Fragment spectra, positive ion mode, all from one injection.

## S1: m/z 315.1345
85.0289 = 41 <C4H5O2+>, 136.0775 = 27, 161.0718 = 28 <C9H9N2O+>, 174.0919 = 25 <C11H12NO+>, 191.0815 = 20 <C10H11N2O2+>, 213.1040 = 22 <C13H13N2O+>, 215.1187 = 38 <C13H15N2O+>, 227.1179 = 23 <C14H15N2O+>, 241.0972 = 32 <C14H13N2O2+>, 243.1135 = 100 <C14H15N2O2+>, 244.1164 = 25, 269.1286 = 41 <C16H17N2O2+>, 287.1390 = 52 <C16H19N2O3+>, 315.1342 = 100 <C17H19N2O4+ precursor>
Annotation: Ion formula C17H19N2O4+; adduct and structure open. Confidence 0.98. It comes off at 4.5 min.

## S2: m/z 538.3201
126.0228 = 49 <C2H8NO3S+>, 157.1021 = 21 <C12H13+>, 159.1176 = 29 <C12H15+>, 215.1448 = 19 <C15H19O+>, 250.1114 = 21 <C10H20NO4S+>, 269.1908 = 27 <C19H25O+>, 297.2196 = 23, 367.3001 = 27, 377.2853 = 52 <C27H37O+>, 395.2962 = 100 <C27H39O2+>, 396.2992 = 33, 502.2997 = 54 <C29H44NO4S+>, 520.3098 = 64 <C29H46NO5S+>, 521.3104 = 21
Annotation: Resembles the [M+H]+ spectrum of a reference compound (CC(CCC(=O)NCCS(=O)(=O)O)C1CCC2C3C=CC4CC(=O)CCC4(C)C3CC(O)C12C, m/z 496.2727); the precursor differs by +C3H6. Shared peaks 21, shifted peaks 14. Ion C29H48NO6S+, neutral C29H47NO6S. The formula is firmer than the structure. It comes off at 4.9 min.

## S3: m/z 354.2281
85.0289 = 100 <C4H5O2+>, 86.0325 = 12, 95.0506 = 5, 129.0808 = 5, 144.1026 = 22 <C7H14NO2+>, 151.1136 = 22, 165.1281 = 91 <C11H17O+>, 166.1301 = 12, 201.1666 = 4, 209.1181 = 9 <C12H17O3+>, 210.1228 = 4, 211.1335 = 26 <C12H19O3+>, 295.1532 = 14 <C16H23O5+>, 354.2274 = 47 <C19H32NO5+ precursor>
Annotation: Fragments are those of a acylcarnitine. Mass fits CAR 12:3;O, C19H31NO5, as [M+H]+. It comes off at 4.9 min.

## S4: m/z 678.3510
126.0226 = 11 <C2H8NO3S+>, 127.0383 = 7, 208.0651 = 7 <C7H14NO4S+>, 227.1442 = 7 <C16H19O+>, 227.1830 = 4, 319.2433 = 11 <C24H31+>, 320.2444 = 4, 337.2521 = 39 <C24H33O+>, 338.2587 = 10, 462.2682 = 100, 463.2704 = 35, 464.2708 = 10, 480.2761 = 16 <C29H38NO5+>, 481.2841 = 7 <C23H45O8S+>
Annotation: Ion C32H56NO12S+, likely [M+H]+ of C32H55NO12S; structure open. Class: Steroids and steroid derivatives. Confidence 0.95. It comes off at 4.4 min.
Possible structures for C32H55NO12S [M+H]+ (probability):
CC(CCC(=O)NCCS(=O)(=O)O)C1CCC2C3C(O)CC4CC(OC5OC(CO)C(O)C(O)C5O)CCC4(C)C3CC(O)C12C: 0.43
other: 0.57

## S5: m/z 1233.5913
109.0287 = 37 <C6H5O2+>, 141.0182 = 10 <C6H5O4+>, 163.0602 = 8 <C6H11O5+>, 169.0498 = 100 <C8H9O4+>, 170.0537 = 13, 187.0607 = 10 <C8H11O5+>, 229.0709 = 47 <C10H13O6+>, 230.0738 = 10, 289.0924 = 44 <C12H17O8+>, 421.3481 = 29 <C30H45O+>, 439.3581 = 39 <C30H47O2+>, 440.3632 = 17, 457.3688 = 30 <C30H49O3+>, 458.3719 = 7
Annotation: Ion formula C59H93O27+; adduct and structure open. Class: Organooxygen compounds. Confidence 0.97. It comes off at 4.9 min.

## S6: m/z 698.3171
148.0043 = 8, 335.2401 = 10, 393.2415 = 14 <C24H34NaO3+>, 411.2519 = 62 <C24H36NaO4+>, 412.2563 = 17, 478.2654 = 9, 500.2452 = 10, 518.2537 = 22, 536.2661 = 100 <C26H43NNaO7S+>, 537.2708 = 34, 538.2678 = 7, 573.3036 = 44 <C30H46NaO9+>, 574.3087 = 18, 698.3163 = 85 <C32H53NNaO12S+ precursor>
Annotation: Ion C32H53NNaO12S+, likely [M+Na]+ of C32H53NO12S; structure open. Class: Steroids and steroid derivatives. Confidence 0.98. It comes off at 4.3 min.

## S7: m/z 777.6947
299.1413 = 7, 313.1557 = 9, 323.9656 = 6, 350.9796 = 12, 379.9524 = 7, 583.2569 = 5, 604.7814 = 11, 605.7904 = 5, 633.7656 = 17, 718.6469 = 6, 731.6891 = 100 <C46H92NaO4+>, 732.6928 = 13, 760.6536 = 5, 777.6929 = 9 <C47H94NaO6+ precursor>
Annotation: Ion formula C47H94NaO6+; adduct and structure open. Class: Carboxylic acids and derivatives. Confidence 0.92. It comes off at 4.8 min.

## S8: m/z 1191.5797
109.0290 = 15 <C6H5O2+>, 127.0393 = 44 <C6H7O3+>, 169.0488 = 17, 187.0606 = 93 <C8H11O5+>, 229.0721 = 17 <C10H13O6+>, 247.0820 = 100 <C10H15O7+>, 248.0845 = 16, 379.1227 = 25 <C15H23O11+>, 421.3478 = 29 <C30H45O+>, 422.3517 = 12, 439.3562 = 44 <C30H47O2+>, 440.3583 = 14, 457.3666 = 31 <C30H49O3+>, 458.3705 = 12
Annotation: Ion formula C57H91O26+; adduct and structure open. Class: Organooxygen compounds. Confidence 0.98. It comes off at 4.5 min.

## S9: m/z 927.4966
141.0188 = 24 <C6H5O4+>, 189.1639 = 14 <C14H21+>, 231.1732 = 10, 261.1913 = 17, 299.1366 = 10, 379.3021 = 12 <C27H39O+>, 419.3328 = 16 <C30H43O+>, 437.3417 = 96 <C30H45O2+>, 438.3446 = 45, 455.3529 = 100 <C30H47O3+>, 456.3535 = 32, 457.3613 = 11, 613.3745 = 21 <C36H53O8+>, 738.3159 = 12
Annotation: Ion C47H75O18+, likely [M+H]+ of C47H74O18; structure open. Confidence 0.92. It comes off at 4.9 min.

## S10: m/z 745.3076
297.1251 = 30 <C17H17N2O3+>, 298.1278 = 5, 299.1388 = 5 <C17H19N2O3+>, 583.2553 = 100, 584.2574 = 37, 585.2601 = 9, 727.2919 = 5, 745.3101 = 18 <C39H45N4O11+ precursor>
Annotation: Ion C39H45N4O11+, likely [M+H]+ of C39H44N4O11; structure open. Class: Tetrapyrroles and derivatives. Confidence 0.92. It comes off at 4.9 min.

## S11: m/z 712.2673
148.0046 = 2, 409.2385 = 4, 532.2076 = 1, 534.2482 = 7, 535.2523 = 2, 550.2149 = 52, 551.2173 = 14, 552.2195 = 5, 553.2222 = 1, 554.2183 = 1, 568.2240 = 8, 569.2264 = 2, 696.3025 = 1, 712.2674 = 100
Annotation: Unknown. It comes off at 4.0 min.

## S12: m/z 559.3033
144.1013 = 6 <C7H14NO2+>, 148.0037 = 100, 290.2105 = 16 <C16H29NNaO2+>, 374.2269 = 8, 375.2171 = 18, 376.2207 = 7, 377.2316 = 5, 398.1954 = 11, 399.2007 = 10 <C18H32NaO8+>, 430.2247 = 10, 500.2294 = 33 <C22H39NNaO8S+>, 501.2276 = 9 <C21H38N2NaO8S+>, 539.2487 = 7, 559.3010 = 69 <C25H48N2NaO8S+ precursor>
Annotation: Ion C25H48N2NaO8S+, likely [M+Na]+ of C25H48N2O8S; structure open. Class: Fatty Acyls. Confidence 0.92. It comes off at 4.7 min.
Possible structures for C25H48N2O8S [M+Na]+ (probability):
C[N+](C)(C)CC(CC(=O)[O-])OC(=O)CCCCCCCCCCCCCCC(=O)NCCS(=O)(=O)O (in silico): 0.22
other: 0.78

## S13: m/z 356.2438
85.0292 = 100 <C4H5O2+>, 109.1003 = 12, 119.0863 = 16 <C9H11+>, 133.1033 = 11, 135.1168 = 32 <C10H15+>, 144.1025 = 21 <C7H14NO2+>, 149.1328 = 19 <C11H17+>, 157.0500 = 18 <C7H9O4+>, 159.1157 = 10, 177.1276 = 14 <C12H17O+>, 195.1368 = 11, 213.1507 = 12, 281.1774 = 12, 356.2410 = 45 <C19H34NO5+ precursor>
Annotation: [M+H]+ of CAR 12:2;O, C19H33NO5 (rule-based lipid annotation). It comes off at 4.0 min.

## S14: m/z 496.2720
126.0223 = 44 <C2H8NO3S+>, 157.1025 = 14 <C12H13+>, 159.1178 = 14 <C12H15+>, 177.1285 = 24 <C12H17O+>, 208.0650 = 19 <C7H14NO4S+>, 211.1482 = 13 <C16H19+>, 317.2266 = 19 <C24H29+>, 335.2370 = 82 <C24H31O+>, 336.2396 = 23, 353.2471 = 100 <C24H33O2+>, 354.2509 = 29, 460.2516 = 39 <C26H38NO4S+>, 478.2619 = 63 <C26H40NO5S+>, 479.2628 = 18
Annotation: Ion C26H42NO6S+, likely [M+H]+ of C26H41NO6S; structure open. Class: Steroids and steroid derivatives. Confidence 0.86. It comes off at 4.4 min.
Possible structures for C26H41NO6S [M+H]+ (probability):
CC(CCC(=O)NCCS(=O)(=O)O)C1CCC2C3C(O)CC4=CC(=O)CCC4(C)C3CCC12C: 0.17
CC(CCC(=O)NCCS(=O)(=O)O)C1CCC2C3CCC4CC(=O)CCC4(C)C3=CC(O)C12C (in silico): 0.04
other: 0.79

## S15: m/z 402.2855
81.0700 = 9 <C6H9+>, 85.0294 = 11 <C4H5O2+>, 95.0860 = 41 <C7H11+>, 107.0858 = 7 <C8H11+>, 121.1031 = 10, 137.1335 = 26 <C10H17+>, 144.1041 = 24, 155.1453 = 29, 163.1484 = 42 <C12H19+>, 181.1597 = 27 <C12H21O+>, 199.1719 = 14, 241.1800 = 17 <C14H25O3+>, 325.2084 = 7, 402.2841 = 100 <C21H40NO6+ precursor>
Annotation: Ion formula C21H40NO6+; adduct and structure open. Confidence 0.96. It comes off at 4.7 min.

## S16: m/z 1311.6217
127.0397 = 17 <C6H7O3+>, 145.0504 = 14 <C6H9O4+>, 163.0606 = 24 <C6H11O5+>, 169.0501 = 13 <C8H9O4+>, 187.0604 = 32 <C8H11O5+>, 205.0713 = 100 <C8H13O6+>, 241.0712 = 10 <C11H13O6+>, 319.1025 = 11 <C13H19O9+>, 337.1133 = 15 <C13H21O10+>, 421.3466 = 35 <C30H45O+>, 422.3499 = 11, 439.3581 = 57 <C30H47O2+>, 440.3617 = 18, 457.3676 = 33 <C30H49O3+>
Annotation: Ion formula C61H99O30+; adduct and structure open. Class: Organooxygen compounds. Confidence 0.98. It comes off at 4.2 min.

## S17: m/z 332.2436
69.0714 = 4, 85.0292 = 100 <C4H5O2+>, 86.0321 = 5, 103.0392 = 4, 107.0895 = 3, 126.0232 = 11, 135.1176 = 11 <C10H15+>, 144.1020 = 15 <C7H14NO2+>, 145.0483 = 8, 149.0654 = 3, 153.1288 = 6 <C10H17O+>, 171.1390 = 3, 255.1593 = 8 <C14H23O4+>, 332.2426 = 48 <C17H34NO5+ precursor>
Annotation: acylcarnitine; CAR 10:0;O; C17H33NO5; [M+H]+. It comes off at 4.3 min.

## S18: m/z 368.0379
85.0291 = 10 <C4H5O2+>, 95.0857 = 7, 107.0869 = 6, 119.0868 = 11 <C9H11+>, 131.0278 = 100 <C4H7N2OS+>, 133.1022 = 6, 135.1177 = 9, 144.1027 = 8, 149.1333 = 8, 157.0070 = 44 <C5H5N2O2S+>, 163.1487 = 5, 173.1324 = 6, 191.1445 = 8, 209.1539 = 8
Annotation: Ion C14H14N3O5S2+, likely [M+H]+ of C14H13N3O5S2; structure open. Class: Benzothiazines. Confidence 0.98. It comes off at 4.3 min.
Possible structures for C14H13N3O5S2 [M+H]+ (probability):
5'-hydroxymethyl-5'-desmethylmeloxicam, CN1C(C(=O)Nc2ncc(CO)s2)=C(O)c2ccccc2S1(=O)=O: 0.39
CN1C(C(=O)Nc2ncc(CO)s2)C(=O)c2ccccc2S1(=O)=O (in silico): 0.07
COC1=C(C(=O)Nc2ncc(CO)s2)NS(=O)(=O)c2ccccc21 (in silico): 0.03
other: 0.51

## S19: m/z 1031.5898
337.2537 = 13, 338.2570 = 3, 462.2684 = 100 <C26H40NO4S+>, 463.2717 = 28, 464.2696 = 8 <C22H42NO7S+>, 480.2786 = 47, 481.2817 = 14, 482.2796 = 4, 498.2888 = 32, 499.2922 = 10, 500.2905 = 3, 516.2988 = 12, 517.3019 = 4, 1031.5905 = 8 <C52H91N2O14S2+ precursor>
Annotation: Ion formula C52H91N2O14S2+; adduct and structure open. Class: Steroids and steroid derivatives. Confidence 1.00. It comes off at 4.6 min.

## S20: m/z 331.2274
105.0705 = 20 <C8H9+>, 133.1029 = 22, 145.1013 = 20 <C11H13+>, 147.1169 = 35 <C11H15+>, 157.1015 = 36 <C12H13+>, 159.1169 = 39 <C12H15+>, 161.0965 = 49 <C11H13O+>, 175.1122 = 45 <C12H15O+>, 187.1123 = 20 <C13H15O+>, 253.1956 = 100 <C19H25+>, 254.1971 = 23, 271.2054 = 79 <C19H27O+>, 313.2175 = 21 <C21H29O2+>, 331.2257 = 54 <C21H31O3+ precursor>
Annotation: Level 3: related to the [M+H-H2O]+ ion of 7-hydroxy-1,4a-dimethyl-9-oxo-7-propan-2-yl-2,3,4,4b,5,6,10,10a-octahydrophenanthrene-1-carboxylic acid, CC(C)C1(O)C=C2C(=O)CC3C(C)(C(=O)O)CCCC3(C)C2CC1, with +CH2 (+14.0157 Da). 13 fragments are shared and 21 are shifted. That gives C21H31O3+. Treat the relationship as a lead only. It comes off at 3.9 min.

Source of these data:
Organism: Acinonyx jubatus
Instrument: maXis
Study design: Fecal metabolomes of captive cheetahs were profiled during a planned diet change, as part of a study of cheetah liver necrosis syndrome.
Sample metadata: extract: 50% methanol; method: C18 UHPLC, maXis Q-TOF, positive mode; material: feces; treatment: beef-only diet
Dataset: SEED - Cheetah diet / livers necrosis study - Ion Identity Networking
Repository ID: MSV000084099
